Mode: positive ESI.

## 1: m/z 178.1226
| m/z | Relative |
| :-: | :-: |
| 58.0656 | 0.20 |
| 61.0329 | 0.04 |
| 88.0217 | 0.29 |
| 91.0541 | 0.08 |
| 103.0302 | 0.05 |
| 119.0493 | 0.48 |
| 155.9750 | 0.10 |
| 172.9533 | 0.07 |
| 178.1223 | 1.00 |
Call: Composition C11H16NO+; not identified further. Confidence 1.00. RT = 1.4 min.
Fragment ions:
  178.1223: C11H16NO+ precursor
  119.0493: C8H7O+ (loss of C3H9N)
  91.0541: C7H7+ (loss of C4H9NO)
  58.0656: C3H8N+ (loss of C8H8O)
Possible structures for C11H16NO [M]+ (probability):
  trimethyl(phenacyl)azanium, C[N+](C)(C)CC(=O)c1ccccc1 0.23
  (3-formylphenyl)methyl-trimethylazanium, C[N+](C)(C)Cc1cccc(C=O)c1 0.18
  (2-formylphenyl)methyl-trimethylazanium, C[N+](C)(C)Cc1ccccc1C=O 0.17
  (4-formylphenyl)methyl-trimethylazanium, C[N+](C)(C)Cc1ccc(C=O)cc1 0.04
  none of these 0.38

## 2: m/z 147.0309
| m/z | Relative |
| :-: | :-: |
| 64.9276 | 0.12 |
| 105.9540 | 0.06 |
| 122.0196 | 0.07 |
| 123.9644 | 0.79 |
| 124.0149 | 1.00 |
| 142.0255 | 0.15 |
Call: No confident match or formula. RT = 5.6 min

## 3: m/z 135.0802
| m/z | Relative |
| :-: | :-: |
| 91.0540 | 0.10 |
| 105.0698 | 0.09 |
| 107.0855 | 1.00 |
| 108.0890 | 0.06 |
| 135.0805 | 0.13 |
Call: Composition C9H11O+; not identified further. Class: Benzene and substituted derivatives. Confidence 1.00. RT = 5.5 min.
Fragment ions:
  135.0805: C9H11O+ precursor
  107.0855: C8H11+ (loss of CO)
  105.0698: C8H9+ (loss of CH2O)
  91.0540: C7H7+ (loss of C2H4O)

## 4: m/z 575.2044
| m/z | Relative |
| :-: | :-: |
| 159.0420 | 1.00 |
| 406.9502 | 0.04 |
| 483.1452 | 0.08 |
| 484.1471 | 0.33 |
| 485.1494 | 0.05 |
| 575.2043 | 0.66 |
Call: Unknown. RT = 6.7 min

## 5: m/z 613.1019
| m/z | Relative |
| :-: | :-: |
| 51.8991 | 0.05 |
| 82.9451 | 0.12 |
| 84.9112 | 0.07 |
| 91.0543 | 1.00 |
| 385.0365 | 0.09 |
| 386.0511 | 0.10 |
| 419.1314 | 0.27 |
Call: No annotation. RT = 7.4 min

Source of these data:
MS platform: Q Exactive
Method: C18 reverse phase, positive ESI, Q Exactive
Run type: standard
Data set: ONR Primary Bile acids
Keywords: GNPS, Metabolomics, Bile acids
